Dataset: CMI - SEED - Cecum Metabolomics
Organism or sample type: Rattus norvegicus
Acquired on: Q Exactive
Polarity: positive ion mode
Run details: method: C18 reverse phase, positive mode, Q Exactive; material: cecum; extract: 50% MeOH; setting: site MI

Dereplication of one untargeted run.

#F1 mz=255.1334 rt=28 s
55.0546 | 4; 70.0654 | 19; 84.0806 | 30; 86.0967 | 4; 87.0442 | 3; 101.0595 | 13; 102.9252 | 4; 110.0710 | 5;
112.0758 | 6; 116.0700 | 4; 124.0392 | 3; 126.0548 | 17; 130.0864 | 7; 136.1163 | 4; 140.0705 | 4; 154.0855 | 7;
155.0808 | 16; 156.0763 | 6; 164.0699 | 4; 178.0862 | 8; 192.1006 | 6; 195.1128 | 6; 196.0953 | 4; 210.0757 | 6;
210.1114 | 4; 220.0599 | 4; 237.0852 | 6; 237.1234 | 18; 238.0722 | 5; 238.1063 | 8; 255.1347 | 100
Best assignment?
Composition C12H19N2O4+; not identified further. Confidence 0.99.
Assigned peaks: 255.1347 C12H19N2O4+ (precursor); 238.1063 C12H16NO4+; 237.1234 C12H17N2O3+; 210.1114 C11H16NO3+; 210.0757 C10H12NO4+; 195.1128 C10H15N2O2+; 178.0862 C10H12NO2+; 164.0699 C9H10NO2+; 155.0808 C7H11N2O2+; 154.0855 C8H12NO2+; 140.0705 C7H10NO2+; 130.0864 C6H12NO2+; 126.0548 C6H8NO2+; 124.0392 C6H6NO2+; 116.0700 C5H10NO2+; 112.0758 C6H10NO+; 101.0595 C5H9O2+; 87.0442 C4H7O2+; 86.0967 C5H12N+; 84.0806 C5H10N+; 70.0654 C4H8N+; 55.0546 C4H7+

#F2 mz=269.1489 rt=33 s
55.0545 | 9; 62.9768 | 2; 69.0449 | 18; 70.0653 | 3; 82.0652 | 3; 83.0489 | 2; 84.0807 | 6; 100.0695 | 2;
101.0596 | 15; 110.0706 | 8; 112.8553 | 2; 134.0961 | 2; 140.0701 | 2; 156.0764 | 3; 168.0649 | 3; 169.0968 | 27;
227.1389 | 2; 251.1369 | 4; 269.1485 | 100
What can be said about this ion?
Tentative composition C13H21N2O4+. This ion alone may not settle the call. Confidence 0.85.
Assigned peaks: 269.1485 C13H21N2O4+ (precursor); 227.1389 C11H19N2O3+; 169.0968 C8H13N2O2+; 168.0649 C8H10NO3+; 140.0701 C7H10NO2+; 134.0961 C9H12N+; 101.0596 C5H9O2+; 84.0807 C5H10N+; 83.0489 C5H7O+; 82.0652 C5H8N+; 70.0653 C4H8N+; 69.0449 C3H5N2+; 55.0545 C4H7+

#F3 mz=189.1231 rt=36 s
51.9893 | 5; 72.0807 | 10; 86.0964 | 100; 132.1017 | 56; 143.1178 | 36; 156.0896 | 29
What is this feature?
Likely formula C8H16N2O3 ([M+H]+, ion C8H17N2O3+). Class: Carboxylic acids and derivatives. Confidence 0.97.
Chance of each structure for C8H16N2O3 [M+H]+: Gly-Ile, CCC(C)C(NC(=O)CN)C(=O)O (0.15); Gly-Leu, CC(C)CC(NC(=O)CN)C(=O)O (0.12); not listed (0.73)
Assigned peaks: 143.1178 C7H15N2O+; 132.1017 C6H14NO2+; 86.0964 C5H12N+; 72.0807 C4H10N+

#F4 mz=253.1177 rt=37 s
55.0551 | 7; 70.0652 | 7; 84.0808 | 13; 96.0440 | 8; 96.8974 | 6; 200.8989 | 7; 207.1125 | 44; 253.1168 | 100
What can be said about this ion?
Composition C12H17N2O4+; not identified further. Class: Carboxylic acids and derivatives. Confidence 1.00.
Chance of each structure for C12H16N2O4 [M+H]+: 3-methyl-2-[(2-pyridin-3-yloxyacetyl)amino]butanoic acid, CC(C)C(NC(=O)COc1cccnc1)C(=O)O (0.16); not listed (0.84)
Assigned peaks: 253.1168 C12H17N2O4+ (precursor); 207.1125 C11H15N2O2+; 96.0440 C5H6NO+; 84.0808 C5H10N+; 70.0652 C4H8N+

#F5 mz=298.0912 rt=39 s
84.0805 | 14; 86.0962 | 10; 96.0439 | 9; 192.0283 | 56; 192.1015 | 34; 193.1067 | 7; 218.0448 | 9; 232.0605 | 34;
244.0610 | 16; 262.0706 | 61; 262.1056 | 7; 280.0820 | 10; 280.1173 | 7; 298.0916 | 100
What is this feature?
Likely formula C13H15NO7 ([M+H]+, ion C13H16NO7+). Confidence 0.84.
Assigned peaks: 298.0916 C13H16NO7+ (precursor); 280.0820 C13H14NO6+; 262.0706 C13H12NO5+; 244.0610 C13H10NO4+; 232.0605 C12H10NO4+; 218.0448 C11H8NO4+; 192.1015 C11H14NO2+; 192.0283 C9H6NO4+; 96.0439 C5H6NO+; 86.0962 C5H12N+; 84.0805 C5H10N+
